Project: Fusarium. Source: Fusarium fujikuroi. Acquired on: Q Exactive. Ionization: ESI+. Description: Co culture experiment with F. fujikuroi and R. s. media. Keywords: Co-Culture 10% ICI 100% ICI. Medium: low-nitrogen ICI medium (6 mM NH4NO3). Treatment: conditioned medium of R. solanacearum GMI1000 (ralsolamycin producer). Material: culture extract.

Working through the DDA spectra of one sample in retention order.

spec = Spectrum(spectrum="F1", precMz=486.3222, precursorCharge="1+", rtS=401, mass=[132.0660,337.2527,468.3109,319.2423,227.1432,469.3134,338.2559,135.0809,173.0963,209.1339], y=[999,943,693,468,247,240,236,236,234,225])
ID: Ion formula probably C29H44NO5+. (p = 0.76).
Assigned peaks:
  132.0660: C5H10NO3+
  173.0963: C12H13O+
  209.1339: C16H17+
  227.1432: C16H19O+
  319.2423: C24H31+
  337.2527: C24H33O+
  468.3109: C29H42NO4+ loss of H2O

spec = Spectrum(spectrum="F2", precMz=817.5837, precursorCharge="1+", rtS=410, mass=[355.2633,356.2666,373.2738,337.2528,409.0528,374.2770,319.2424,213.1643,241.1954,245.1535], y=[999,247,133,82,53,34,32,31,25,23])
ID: Ion formula C48H81O10+; adduct and structure open. (p = 1.00).
Chance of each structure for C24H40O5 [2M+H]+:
  cholic acid, CC(CCC(=O)O)C1CCC2C3C(O)CC4CC(O)CCC4(C)C3CC(O)C12C 0.30
  something else 0.70
Assigned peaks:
  337.2528: C24H33O+
  355.2633: C24H35O2+
  373.2738: C24H37O3+

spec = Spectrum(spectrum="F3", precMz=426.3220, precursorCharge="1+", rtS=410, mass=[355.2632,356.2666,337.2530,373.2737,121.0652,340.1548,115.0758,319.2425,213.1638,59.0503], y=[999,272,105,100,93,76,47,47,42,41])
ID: cholic acid, CC(CCC(=O)O)C1CCC2C3C(O)CC4CC(O)CCC4(C)C3CC(O)C12C or a close isomer (C24H40O5, [M+NH4]+). Likely class: Steroids and steroid derivatives. (p = 0.95).
Chance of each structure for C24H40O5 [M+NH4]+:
  cholic acid, CC(CCC(=O)O)C1CCC2C3C(O)CC4CC(O)CCC4(C)C3CC(O)C12C 0.43
  Muricholic acid, CC(CCC(=O)O)C1CCC2C3C(O)C(O)C4CC(O)CCC4(C)C3CCC12C 0.10
  CC(CCC(=O)O)C1C(O)CC2C3C(O)CC4CCCCC4(C)C3CC(O)C21C 0.07
  CC(CCC(=O)O)C1CC(O)C2C3CCC4CC(O)CCC4(C)C3C(O)CC12C 0.05
  1,3,12-Trihydroxycholan-24-oic acid, CC(CCC(=O)O)C1CCC2C3CCC4CC(O)CC(O)C4(C)C3CC(O)C12C 0.04
  something else 0.31
Assigned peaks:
  59.0503: C3H7O+
  115.0758: C6H11O2+
  213.1638: C16H21+
  337.2530: C24H33O+ loss of H11NO4
  355.2632: C24H35O2+ loss of H9NO3
  373.2737: C24H37O3+ loss of 2 H2O + NH3

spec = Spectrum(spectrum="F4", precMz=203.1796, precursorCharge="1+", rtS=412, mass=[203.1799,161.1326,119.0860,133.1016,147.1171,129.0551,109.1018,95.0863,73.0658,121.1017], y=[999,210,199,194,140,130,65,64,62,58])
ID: The ion is best explained as C15H23+.
Assigned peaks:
  95.0863: C7H11+
  109.1018: C8H13+ loss of C7H10
  119.0860: C9H11+ loss of C6H12
  121.1017: C9H13+ loss of C6H10
  133.1016: C10H13+ loss of C5H10
  147.1171: C11H15+ loss of C4H8
  161.1326: C12H17+ loss of C3H6
  203.1799: C15H23+ (precursor)

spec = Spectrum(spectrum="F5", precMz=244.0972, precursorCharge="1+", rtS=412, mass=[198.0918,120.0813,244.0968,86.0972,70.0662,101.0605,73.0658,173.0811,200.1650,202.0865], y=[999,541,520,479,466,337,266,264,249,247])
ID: Ion formula probably C14H14NO3+. (p = 0.79).
Assigned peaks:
  70.0662: C4H8N+
  73.0658: C4H9O+
  101.0605: C5H9O2+
  120.0813: C8H10N+
  198.0918: C13H12NO+ loss of CH2O2
  202.0865: C12H12NO2+ loss of C2H2O
  244.0968: C14H14NO3+ (precursor)

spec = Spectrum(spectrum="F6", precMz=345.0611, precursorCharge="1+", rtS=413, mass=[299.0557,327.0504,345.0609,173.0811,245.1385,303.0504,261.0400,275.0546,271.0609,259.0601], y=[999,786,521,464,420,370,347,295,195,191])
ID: Formula only (level 4): ion C17H13O8+; adduct uncertain.
Assigned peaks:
  259.0601: C14H11O5+ loss of C3H2O3
  261.0400: C13H9O6+ loss of C4H4O2
  271.0609: C15H11O5+ loss of C2H2O3
  275.0546: C14H11O6+ loss of C3H2O2
  299.0557: C16H11O6+ loss of CH2O2
  303.0504: C15H11O7+ loss of C2H2O
  327.0504: C17H11O7+ loss of H2O
  345.0609: C17H13O8+ (precursor)

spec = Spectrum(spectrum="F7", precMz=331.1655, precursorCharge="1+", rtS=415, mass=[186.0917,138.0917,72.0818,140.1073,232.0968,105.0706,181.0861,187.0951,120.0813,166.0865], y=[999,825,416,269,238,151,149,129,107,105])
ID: Ion formula C18H23N2O4+; adduct and structure open. (p = 1.00).
Assigned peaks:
  72.0818: C4H10N+
  105.0706: C8H9+
  120.0813: C8H10N+
  138.0917: C8H12NO+
  140.1073: C8H14NO+
  166.0865: C9H12NO2+
  181.0861: C10H13O3+
  186.0917: C12H12NO+
  232.0968: C13H14NO3+ loss of C5H9NO

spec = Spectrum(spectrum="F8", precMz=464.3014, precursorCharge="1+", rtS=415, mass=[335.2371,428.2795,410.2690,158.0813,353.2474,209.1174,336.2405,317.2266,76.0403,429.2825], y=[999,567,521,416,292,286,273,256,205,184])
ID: Ion formula C26H42NO6+; adduct and structure open. (p = 0.93).
Assigned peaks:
  76.0403: C2H6NO2+
  158.0813: C7H12NO3+
  209.1174: C12H17O3+
  317.2266: C24H29+
  335.2371: C24H31O+
  353.2474: C24H33O2+
  410.2690: C26H36NO3+ loss of 3 H2O
  428.2795: C26H38NO4+ loss of 2 H2O

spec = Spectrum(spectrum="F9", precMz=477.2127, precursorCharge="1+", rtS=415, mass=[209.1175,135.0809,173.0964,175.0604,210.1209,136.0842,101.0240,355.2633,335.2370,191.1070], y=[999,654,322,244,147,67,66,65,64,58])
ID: Likely formula C25H32O9 ([M+H]+, ion C25H33O9+). Likely class: Benzene and substituted derivatives. (p = 0.94).
Chance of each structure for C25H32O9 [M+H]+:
  CC(C)(c1ccc(OCC(O)CO)cc1)c1ccc(OCC(O)COC(=O)CCC(=O)O)cc1 (in silico) 0.16
  something else 0.84
Assigned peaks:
  101.0240: C4H5O3+
  173.0964: C12H13O+
  175.0604: C7H11O5+
  191.1070: C12H15O2+
  209.1175: C12H17O3+

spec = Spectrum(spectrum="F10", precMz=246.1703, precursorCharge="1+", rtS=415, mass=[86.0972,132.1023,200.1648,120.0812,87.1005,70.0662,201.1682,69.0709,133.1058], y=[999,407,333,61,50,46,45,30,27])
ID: Ion formula C12H24NO4+; adduct and structure open. (p = 1.00).
Assigned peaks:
  70.0662: C4H8N+
  86.0972: C5H12N+
  120.0812: C8H10N+
  132.1023: C6H14NO2+
  200.1648: C11H22NO2+ loss of CH2O2

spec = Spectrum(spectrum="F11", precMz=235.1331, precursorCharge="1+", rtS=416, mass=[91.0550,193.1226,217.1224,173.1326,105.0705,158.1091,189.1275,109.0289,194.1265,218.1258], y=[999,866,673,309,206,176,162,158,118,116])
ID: Ion formula C14H19O3+; adduct and structure open. (p = 1.00).
Assigned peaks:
  91.0550: C7H7+
  105.0705: C8H9+
  109.0289: C6H5O2+
  158.1091: C12H14+•
  173.1326: C13H17+ loss of CH2O3
  189.1275: C13H17O+ loss of CH2O2
  193.1226: C12H17O2+ loss of C2H2O
  217.1224: C14H17O2+ loss of H2O

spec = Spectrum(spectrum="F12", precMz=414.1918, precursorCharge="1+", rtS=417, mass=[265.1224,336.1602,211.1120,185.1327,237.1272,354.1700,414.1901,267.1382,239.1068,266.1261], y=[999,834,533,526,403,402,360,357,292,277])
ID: Ion formula C23H28NO6+; adduct and structure open. (p = 1.00).
Chance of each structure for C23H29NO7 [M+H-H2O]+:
  Fusarin F, CC=C(C=C(C)C=C(C)C=CC=C(C)C(=O)C1(O)C(=O)NC2(CCO)OC21)C(=O)OC 0.10
  something else 0.90
Assigned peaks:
  185.1327: C14H17+
  211.1120: C15H15O+
  237.1272: C17H17O+
  239.1068: C16H15O2+
  265.1224: C18H17O2+
  267.1382: C18H19O2+
  336.1602: C21H22NO3+ loss of C2H6O3
  354.1700: C21H24NO4+ loss of C2H4O2
  414.1901: C23H28NO6+ (precursor)

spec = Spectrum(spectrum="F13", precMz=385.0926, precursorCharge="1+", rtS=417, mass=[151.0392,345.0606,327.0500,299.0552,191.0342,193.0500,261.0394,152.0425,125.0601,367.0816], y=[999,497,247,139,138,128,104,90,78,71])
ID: Likely formula C20H16O8 ([M+H]+, ion C20H17O8+). (p = 0.95).
Chance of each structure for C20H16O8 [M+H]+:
  SEK 15, Cc1cc(O)cc(O)c1C(=O)c1c(O)cc(O)cc1Cc1cc(O)cc(=O)o1 0.18
  something else 0.82
Assigned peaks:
  125.0601: C7H9O2+
  151.0392: C8H7O3+
  191.0342: C10H7O4+
  193.0500: C10H9O4+
  261.0394: C13H9O6+
  299.0552: C16H11O6+ loss of C4H6O2
  327.0500: C17H11O7+ loss of C3H6O
  345.0606: C17H13O8+ loss of C3H4
  367.0816: C20H15O7+ loss of H2O

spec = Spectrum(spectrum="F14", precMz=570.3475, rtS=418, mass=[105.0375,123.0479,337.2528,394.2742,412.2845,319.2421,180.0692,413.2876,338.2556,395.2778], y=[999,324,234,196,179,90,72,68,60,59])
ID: No confident match or formula.

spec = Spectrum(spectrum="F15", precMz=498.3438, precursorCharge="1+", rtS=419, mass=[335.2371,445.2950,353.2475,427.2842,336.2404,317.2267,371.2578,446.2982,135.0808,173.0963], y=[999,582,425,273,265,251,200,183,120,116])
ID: Likely formula C27H44O7 ([M+NH4]+, ion C27H48NO7+). Likely class: Steroids and steroid derivatives. (p = 0.92).
Chance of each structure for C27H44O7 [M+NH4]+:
  CC(CCC(=O)OCC(O)CO)C1CCC2C3C(=O)CC4CC(O)CCC4(C)C3CC(O)C12C (in silico) 0.20
  something else 0.80
Assigned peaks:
  173.0963: C12H13O+
  335.2371: C24H31O+
  353.2475: C24H33O2+
  371.2578: C24H35O3+
  427.2842: C27H39O4+ loss of H9NO3
  445.2950: C27H41O5+ loss of 2 H2O + NH3

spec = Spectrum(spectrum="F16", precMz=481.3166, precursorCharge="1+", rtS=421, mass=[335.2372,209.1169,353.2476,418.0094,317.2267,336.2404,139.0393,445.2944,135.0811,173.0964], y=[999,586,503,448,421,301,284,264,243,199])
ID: Likely formula C27H44O7 ([M+H]+, ion C27H45O7+). Likely class: Steroids and steroid derivatives. (p = 0.92).
Assigned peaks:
  139.0393: C7H7O3+
  173.0964: C12H13O+
  209.1169: C12H17O3+
  317.2267: C24H29+
  335.2372: C24H31O+
  353.2476: C24H33O2+
  445.2944: C27H41O5+ loss of 2 H2O

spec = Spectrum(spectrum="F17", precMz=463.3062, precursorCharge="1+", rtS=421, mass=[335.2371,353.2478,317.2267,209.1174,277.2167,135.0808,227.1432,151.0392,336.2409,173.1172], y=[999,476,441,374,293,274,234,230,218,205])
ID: Ion formula C27H43O6+; adduct and structure open. (p = 0.91).
Assigned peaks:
  151.0392: C8H7O3+
  173.1172: C9H17O3+
  209.1174: C12H17O3+
  227.1432: C16H19O+
  277.2167: C18H29O2+
  317.2267: C24H29+
  335.2371: C24H31O+
  353.2478: C24H33O2+

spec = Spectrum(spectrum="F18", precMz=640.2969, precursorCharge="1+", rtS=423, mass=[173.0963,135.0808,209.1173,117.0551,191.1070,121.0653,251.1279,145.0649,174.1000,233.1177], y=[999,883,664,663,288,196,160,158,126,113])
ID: Likely formula C31H42O13 ([M+NH4]+, ion C31H46NO13+). (p = 0.96).
Assigned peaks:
  117.0551: C5H9O3+
  145.0649: C10H9O+
  173.0963: C12H13O+
  191.1070: C12H15O2+
  209.1173: C12H17O3+
  233.1177: C14H17O3+
  251.1279: C14H19O4+

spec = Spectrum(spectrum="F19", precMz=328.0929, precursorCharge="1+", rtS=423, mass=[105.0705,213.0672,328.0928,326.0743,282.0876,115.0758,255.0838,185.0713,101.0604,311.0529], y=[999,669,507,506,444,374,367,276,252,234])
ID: Likely formula C16H13N3O5 ([M+H]+, ion C16H14N3O5+). (p = 0.94).
Assigned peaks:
  105.0705: C8H9+
  185.0713: C11H9N2O+
  213.0672: C12H9N2O2+
  282.0876: C15H12N3O3+ loss of CH2O2
  328.0928: C16H14N3O5+ (precursor)

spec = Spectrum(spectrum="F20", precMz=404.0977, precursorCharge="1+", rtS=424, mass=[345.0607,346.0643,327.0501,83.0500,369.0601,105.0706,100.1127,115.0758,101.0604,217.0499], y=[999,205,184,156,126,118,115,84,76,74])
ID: Level 4: C19H18NO9+.
Assigned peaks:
  83.0500: C5H7O+
  101.0604: C5H9O2+
  105.0706: C8H9+
  115.0758: C6H11O2+
  217.0499: C12H9O4+
  327.0501: C17H11O7+ loss of C2H7NO2
  345.0607: C17H13O8+ loss of C2H5NO
  369.0601: C19H13O8+ loss of H2O + NH3
